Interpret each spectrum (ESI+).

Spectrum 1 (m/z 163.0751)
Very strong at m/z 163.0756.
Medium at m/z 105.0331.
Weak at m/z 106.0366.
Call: The ion is C10H11O2+. Confidence 1.00. Retention 368 s.
Structure candidates, most likely first: 0.38 Allyl benzoate, C=CCOC(=O)c1ccccc1 as [M+H]+ | 0.11 Benzoylacetone, CC(=O)CC(=O)c1ccccc1 as [M+H]+ | 0.06 3-hydroxypropyl benzoate, O=C(OCCCO)c1ccccc1 as [M+H-H2O]+ | 0.45 something else

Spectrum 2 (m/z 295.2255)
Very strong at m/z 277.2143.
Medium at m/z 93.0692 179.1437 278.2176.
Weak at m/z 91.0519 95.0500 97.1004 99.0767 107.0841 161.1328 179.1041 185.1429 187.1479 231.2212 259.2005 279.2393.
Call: The ion is C18H31O3+. Confidence 1.00. Retention 368 s.

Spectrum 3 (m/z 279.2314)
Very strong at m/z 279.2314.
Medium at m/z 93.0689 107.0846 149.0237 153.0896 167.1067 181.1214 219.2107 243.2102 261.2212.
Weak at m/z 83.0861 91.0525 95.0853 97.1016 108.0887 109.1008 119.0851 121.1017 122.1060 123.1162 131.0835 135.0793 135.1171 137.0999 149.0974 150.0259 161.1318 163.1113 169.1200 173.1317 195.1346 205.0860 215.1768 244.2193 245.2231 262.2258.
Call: The ion is C18H31O2+. Confidence 1.00. Retention 379 s.

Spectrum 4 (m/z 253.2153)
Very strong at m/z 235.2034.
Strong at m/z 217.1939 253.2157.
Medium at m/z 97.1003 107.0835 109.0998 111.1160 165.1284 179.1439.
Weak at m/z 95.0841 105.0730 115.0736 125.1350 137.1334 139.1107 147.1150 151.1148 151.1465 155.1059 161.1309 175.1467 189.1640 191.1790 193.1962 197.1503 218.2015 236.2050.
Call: The ion is C16H29O2+. Confidence 0.99. Retention 406 s.

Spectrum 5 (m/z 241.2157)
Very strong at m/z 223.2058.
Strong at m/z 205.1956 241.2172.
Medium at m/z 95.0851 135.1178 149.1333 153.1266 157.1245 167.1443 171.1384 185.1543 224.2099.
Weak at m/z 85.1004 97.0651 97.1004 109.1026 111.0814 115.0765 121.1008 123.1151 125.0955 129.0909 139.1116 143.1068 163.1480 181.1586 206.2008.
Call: Likely formula C15H28O2 ([M+H]+, ion C15H29O2+). Confidence 0.94. Retention 410 s.

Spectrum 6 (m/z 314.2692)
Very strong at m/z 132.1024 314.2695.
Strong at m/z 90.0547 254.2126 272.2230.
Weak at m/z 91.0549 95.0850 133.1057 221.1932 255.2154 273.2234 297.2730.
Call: Likely formula C18H35NO3 ([M+H]+, ion C18H36NO3+). Confidence 0.97. Retention 421 s.
Structure candidates for C18H35NO3 [M+H]+, most likely first: 0.16 propan-2-yl 2-[dodecanoyl(methyl)amino]acetate, CCCCCCCCCCCC(=O)N(C)CC(=O)OC(C)C | 0.84 something else

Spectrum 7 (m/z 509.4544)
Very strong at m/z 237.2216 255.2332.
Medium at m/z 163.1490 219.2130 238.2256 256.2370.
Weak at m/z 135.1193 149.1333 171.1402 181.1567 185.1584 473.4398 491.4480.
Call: The ion is C32H61O4+. Confidence 1.00. Retention 431 s.

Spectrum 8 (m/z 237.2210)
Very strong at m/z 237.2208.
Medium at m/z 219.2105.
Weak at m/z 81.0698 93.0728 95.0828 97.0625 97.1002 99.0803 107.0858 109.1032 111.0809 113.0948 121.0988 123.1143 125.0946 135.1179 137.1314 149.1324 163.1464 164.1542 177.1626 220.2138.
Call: The ion is C16H29O+. Possibly formed in the source. Confidence 1.00. Co-elutes with scan 7, which gives this ion as a fragment: possibly formed in the source. Retention 433 s.

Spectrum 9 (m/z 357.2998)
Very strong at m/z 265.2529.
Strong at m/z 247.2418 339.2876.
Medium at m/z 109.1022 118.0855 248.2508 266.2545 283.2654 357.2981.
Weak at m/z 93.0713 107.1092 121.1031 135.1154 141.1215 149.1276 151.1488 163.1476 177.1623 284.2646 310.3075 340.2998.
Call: Likely formula C21H40O4 ([M+H]+, ion C21H41O4+). Confidence 0.95. Retention 444 s.

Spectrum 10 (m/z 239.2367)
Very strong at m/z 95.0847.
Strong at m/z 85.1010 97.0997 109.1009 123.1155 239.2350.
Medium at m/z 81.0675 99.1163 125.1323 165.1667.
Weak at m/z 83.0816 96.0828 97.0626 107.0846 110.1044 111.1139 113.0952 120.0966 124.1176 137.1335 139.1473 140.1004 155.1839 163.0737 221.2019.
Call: The ion is C16H31O+. Likely class: Fatty Acyls. Confidence 1.00. Retention 459 s.

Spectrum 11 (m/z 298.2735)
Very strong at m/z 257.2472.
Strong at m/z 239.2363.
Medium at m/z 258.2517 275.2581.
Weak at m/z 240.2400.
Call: The ion is C18H36NO2+. Confidence 0.95. Retention 459 s.

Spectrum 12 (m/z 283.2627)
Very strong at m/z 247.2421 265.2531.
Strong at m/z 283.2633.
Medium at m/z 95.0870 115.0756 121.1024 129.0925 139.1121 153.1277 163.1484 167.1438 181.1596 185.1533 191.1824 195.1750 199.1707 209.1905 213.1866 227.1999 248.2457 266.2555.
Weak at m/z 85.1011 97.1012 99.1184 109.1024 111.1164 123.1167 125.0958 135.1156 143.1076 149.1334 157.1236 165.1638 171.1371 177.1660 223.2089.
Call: The ion is C18H35O2+. Confidence 1.00. Retention 468 s.

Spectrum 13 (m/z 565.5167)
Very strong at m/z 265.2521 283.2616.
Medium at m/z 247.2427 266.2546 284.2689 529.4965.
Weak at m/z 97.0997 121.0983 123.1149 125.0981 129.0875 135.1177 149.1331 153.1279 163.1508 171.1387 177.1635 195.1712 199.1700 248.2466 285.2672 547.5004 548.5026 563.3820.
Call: The ion is C36H69O4+. Confidence 1.00. Retention 469 s.

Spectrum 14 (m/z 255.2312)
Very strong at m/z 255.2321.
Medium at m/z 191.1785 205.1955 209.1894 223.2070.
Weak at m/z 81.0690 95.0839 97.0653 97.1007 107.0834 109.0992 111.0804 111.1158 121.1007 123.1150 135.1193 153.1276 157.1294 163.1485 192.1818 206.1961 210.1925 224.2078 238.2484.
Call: The ion is C16H31O2+. Likely class: Fatty Acyls. Confidence 1.00. Retention 472 s.

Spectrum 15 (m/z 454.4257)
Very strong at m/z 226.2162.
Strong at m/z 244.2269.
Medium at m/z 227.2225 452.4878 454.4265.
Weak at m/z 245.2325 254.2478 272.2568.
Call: Likely formula C28H55NO3 ([M+H]+, ion C28H56NO3+). Confidence 0.99. Retention 551 s.
Structure candidates for C28H55NO3 [M+H]+, most likely first: 0.16 CCCCCCCCCCCCCC(=O)OCCNC(=O)CCCCCCCCCCC (in silico) | 0.04 N-dodecanoyl-N-(2-hydroxyethyl)tetradecanamide, CCCCCCCCCCCCCC(=O)N(CCO)C(=O)CCCCCCCCCCC | 0.80 something else

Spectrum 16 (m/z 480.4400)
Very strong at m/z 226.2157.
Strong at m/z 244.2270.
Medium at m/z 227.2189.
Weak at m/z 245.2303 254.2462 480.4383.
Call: The ion is C30H58NO3+. Confidence 0.98. Retention 557 s.

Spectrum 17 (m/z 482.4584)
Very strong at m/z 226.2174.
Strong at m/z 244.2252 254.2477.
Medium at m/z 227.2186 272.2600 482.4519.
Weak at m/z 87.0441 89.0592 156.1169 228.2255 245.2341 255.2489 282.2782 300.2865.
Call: Likely formula C30H59NO3 ([M+H]+, ion C30H60NO3+). Confidence 0.97. Retention 582 s.
Structure candidates for C30H59NO3 [M+H]+, most likely first: 0.16 CCCCCCCCCCCCCCCC(=O)OCCNC(=O)CCCCCCCCCCC (in silico) | 0.84 something else

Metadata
Organism: Homo sapiens
MS platform: maXis
Preparation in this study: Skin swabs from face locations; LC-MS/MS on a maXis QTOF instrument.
Material: facial skin swab
Time: day 14, 24 hours after use
Treatment: Colgate facial cleanser
Title: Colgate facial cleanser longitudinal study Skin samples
